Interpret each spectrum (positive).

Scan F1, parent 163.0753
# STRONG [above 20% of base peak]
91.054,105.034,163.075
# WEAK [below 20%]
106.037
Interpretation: The ion is C10H11O2+. (p = 1.00). It comes off at 3.6 min.
Peak assignments: 91.054: C7H7+; 105.034: C7H5O+; 163.075: precursor
Ranked candidates: Allyl benzoate, C=CCOC(=O)c1ccccc1 as [M+H]+: 21%; Benzoylacetone, CC(=O)CC(=O)c1ccccc1 as [M+H]+: 11%; 3-hydroxypropyl benzoate, O=C(OCCCO)c1ccccc1 as [M+H-H2O]+: 6%; none of these: 62%

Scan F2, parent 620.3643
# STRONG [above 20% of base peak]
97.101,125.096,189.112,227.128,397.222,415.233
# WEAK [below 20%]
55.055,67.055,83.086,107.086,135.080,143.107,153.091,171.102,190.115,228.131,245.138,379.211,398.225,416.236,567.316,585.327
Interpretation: Tentative composition C30H54NO12+. It comes off at 3.6 min.
Peak assignments: 55.055: C4H7+; 67.055: C5H7+; 83.086: C6H11+; 97.101: C7H13+; 107.086: C8H11+; 125.096: C8H13O+; 135.080: C9H11O+; 143.107: C8H15O2+; 153.091: C9H13O2+; 171.102: C9H15O3+; 189.112: C9H17O4+; 227.128: C12H19O4+; 245.138: C12H21O5+; 397.222: C21H33O7+; 415.233: C21H35O8+; 567.316: C30H47O10+; 585.327: C30H49O11+

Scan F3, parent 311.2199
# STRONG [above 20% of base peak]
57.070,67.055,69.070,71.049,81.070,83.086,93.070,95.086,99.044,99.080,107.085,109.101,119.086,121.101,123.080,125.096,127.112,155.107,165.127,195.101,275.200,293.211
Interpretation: The ion is C18H31O4+. (p = 1.00). It comes off at 3.6 min.
Peak assignments: 57.070: C4H9+; 67.055: C5H7+; 69.070: C5H9+; 71.049: C4H7O+; 81.070: C6H9+; 83.086: C6H11+; 93.070: C7H9+; 95.086: C7H11+; 99.044: C5H7O2+; 99.080: C6H11O+; 107.085: C8H11+; 109.101: C8H13+; 119.086: C9H11+; 121.101: C9H13+; 123.080: C8H11O+; 125.096: C8H13O+; 127.112: C8H15O+; 155.107: C9H15O2+; 165.127: C11H17O+; 195.101: C11H15O3+; 275.200: C18H27O2+; 293.211: C18H29O3+

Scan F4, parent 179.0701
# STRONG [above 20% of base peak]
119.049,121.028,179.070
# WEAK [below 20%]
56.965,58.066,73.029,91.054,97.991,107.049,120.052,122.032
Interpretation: The ion is C10H11O3+. (p = 1.00). It comes off at 3.7 min.
Peak assignments: 91.054: C7H7+; 119.049: C8H7O+; 121.028: C7H5O2+; 179.070: precursor

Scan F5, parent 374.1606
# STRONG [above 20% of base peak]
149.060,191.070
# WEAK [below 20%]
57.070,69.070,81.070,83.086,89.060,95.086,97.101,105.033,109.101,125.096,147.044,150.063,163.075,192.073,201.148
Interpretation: Likely formula C20H20O6 ([M+NH4]+, ion C20H24NO6+). (p = 0.93). It comes off at 3.7 min.
Peak assignments: 57.070: C4H9+; 69.070: C5H9+; 81.070: C6H9+; 83.086: C6H11+; 95.086: C7H11+; 97.101: C7H13+; 105.033: C7H5O+; 109.101: C8H13+; 125.096: C8H13O+; 147.044: C9H7O2+; 149.060: C9H9O2+; 191.070: C11H11O3+

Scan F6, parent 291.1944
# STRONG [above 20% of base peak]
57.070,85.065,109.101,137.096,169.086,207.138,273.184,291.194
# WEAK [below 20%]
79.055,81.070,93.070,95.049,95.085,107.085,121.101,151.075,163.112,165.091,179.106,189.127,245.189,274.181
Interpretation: The ion is C18H27O3+. (p = 0.99). It comes off at 3.7 min.
Peak assignments: 57.070: C4H9+; 79.055: C6H7+; 81.070: C6H9+; 85.065: C5H9O+; 93.070: C7H9+; 95.049: C6H7O+; 95.085: C7H11+; 107.085: C8H11+; 109.101: C8H13+; 121.101: C9H13+; 137.096: C9H13O+; 151.075: C9H11O2+; 163.112: C11H15O+; 165.091: C10H13O2+; 169.086: C9H13O3+; 179.106: C11H15O2+; 189.127: C13H17O+; 207.138: C13H19O2+; 245.189: C17H25O+; 273.184: C18H25O2+; 291.194: precursor

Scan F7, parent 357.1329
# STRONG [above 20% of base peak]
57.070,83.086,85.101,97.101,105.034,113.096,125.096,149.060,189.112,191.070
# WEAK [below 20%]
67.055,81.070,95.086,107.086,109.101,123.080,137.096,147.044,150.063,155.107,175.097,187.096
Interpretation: Likely formula C20H20O6 ([M+H]+, ion C20H21O6+). (p = 0.93). It comes off at 3.7 min.
Peak assignments: 57.070: C4H9+; 67.055: C5H7+; 81.070: C6H9+; 83.086: C6H11+; 85.101: C6H13+; 95.086: C7H11+; 97.101: C7H13+; 105.034: C7H5O+; 107.086: C8H11+; 109.101: C8H13+; 113.096: C7H13O+; 123.080: C8H11O+; 125.096: C8H13O+; 137.096: C9H13O+; 147.044: C9H7O2+; 149.060: C9H9O2+; 155.107: C9H15O2+; 175.097: C8H15O4+; 187.096: C9H15O4+; 191.070: C11H11O3+

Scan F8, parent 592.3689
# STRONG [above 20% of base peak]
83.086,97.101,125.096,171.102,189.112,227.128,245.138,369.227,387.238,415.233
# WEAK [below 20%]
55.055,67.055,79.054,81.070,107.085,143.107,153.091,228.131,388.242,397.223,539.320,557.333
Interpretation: Likely formula C29H50O11 ([M+NH4]+, ion C29H54NO11+). (p = 1.00). It comes off at 3.6 min.
Peak assignments: 55.055: C4H7+; 67.055: C5H7+; 79.054: C6H7+; 81.070: C6H9+; 83.086: C6H11+; 97.101: C7H13+; 107.085: C8H11+; 125.096: C8H13O+; 143.107: C8H15O2+; 153.091: C9H13O2+; 171.102: C9H15O3+; 189.112: C9H17O4+; 227.128: C12H19O4+; 245.138: C12H21O5+; 369.227: C20H33O6+; 387.238: C20H35O7+; 415.233: C21H35O8+; 539.320: C29H47O9+; 557.333: C29H49O10+

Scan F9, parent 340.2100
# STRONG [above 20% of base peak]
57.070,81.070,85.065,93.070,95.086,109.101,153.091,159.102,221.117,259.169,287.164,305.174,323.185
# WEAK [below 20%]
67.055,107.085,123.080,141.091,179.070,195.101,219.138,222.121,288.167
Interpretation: Likely formula C18H26O5 ([M+NH4]+, ion C18H30NO5+). (p = 0.98). It comes off at 3.7 min.
Peak assignments: 57.070: C4H9+; 67.055: C5H7+; 81.070: C6H9+; 85.065: C5H9O+; 93.070: C7H9+; 95.086: C7H11+; 107.085: C8H11+; 109.101: C8H13+; 123.080: C8H11O+; 141.091: C8H13O2+; 153.091: C9H13O2+; 159.102: C8H15O3+; 179.070: C10H11O3+; 195.101: C11H15O3+; 219.138: C14H19O2+; 221.117: C13H17O3+; 259.169: C17H23O2+; 287.164: C18H23O3+; 305.174: C18H25O4+; 323.185: C18H27O5+

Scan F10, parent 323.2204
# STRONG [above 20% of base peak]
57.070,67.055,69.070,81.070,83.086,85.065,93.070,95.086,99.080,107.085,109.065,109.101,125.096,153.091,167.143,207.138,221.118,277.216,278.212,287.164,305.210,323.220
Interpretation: The ion is C19H31O4+. (p = 0.98). It comes off at 3.7 min.
Peak assignments: 57.070: C4H9+; 67.055: C5H7+; 69.070: C5H9+; 81.070: C6H9+; 83.086: C6H11+; 85.065: C5H9O+; 93.070: C7H9+; 95.086: C7H11+; 99.080: C6H11O+; 107.085: C8H11+; 109.065: C7H9O+; 109.101: C8H13+; 125.096: C8H13O+; 153.091: C9H13O2+; 167.143: C11H19O+; 207.138: C13H19O2+; 221.118: C13H17O3+; 277.216: C18H29O2+; 305.210: C19H29O3+; 323.220: precursor

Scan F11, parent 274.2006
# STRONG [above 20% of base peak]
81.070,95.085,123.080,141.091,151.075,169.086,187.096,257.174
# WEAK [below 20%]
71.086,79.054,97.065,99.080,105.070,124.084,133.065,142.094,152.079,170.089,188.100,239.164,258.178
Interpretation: Likely formula C14H24O4 ([M+NH4]+, ion C14H28NO4+). (p = 0.99). It comes off at 3.7 min.
Peak assignments: 71.086: C5H11+; 79.054: C6H7+; 81.070: C6H9+; 95.085: C7H11+; 97.065: C6H9O+; 99.080: C6H11O+; 105.070: C8H9+; 123.080: C8H11O+; 141.091: C8H13O2+; 187.096: C9H15O4+; 239.164: C14H23O3+; 257.174: C14H25O4+

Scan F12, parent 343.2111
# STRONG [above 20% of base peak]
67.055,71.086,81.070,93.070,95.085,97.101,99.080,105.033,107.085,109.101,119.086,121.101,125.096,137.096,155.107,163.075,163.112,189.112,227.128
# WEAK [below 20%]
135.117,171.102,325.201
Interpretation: The ion is C18H31O6+. (p = 0.96). It comes off at 3.7 min.
Peak assignments: 67.055: C5H7+; 71.086: C5H11+; 81.070: C6H9+; 93.070: C7H9+; 95.085: C7H11+; 97.101: C7H13+; 99.080: C6H11O+; 105.033: C7H5O+; 107.085: C8H11+; 109.101: C8H13+; 119.086: C9H11+; 121.101: C9H13+; 125.096: C8H13O+; 135.117: C10H15+; 137.096: C9H13O+; 155.107: C9H15O2+; 163.075: C10H11O2+; 163.112: C11H15O+; 171.102: C9H15O3+; 189.112: C9H17O4+; 227.128: C12H19O4+; 325.201: C18H29O5+

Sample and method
Organism or sample type: Homo sapiens
MS platform: Q Exactive
Method: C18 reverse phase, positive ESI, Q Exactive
Material: oral cavity swab
Extract: ethanol-water (9:1)
Time: day 6
Tags: SEED, untargeted metabolomics, fecal
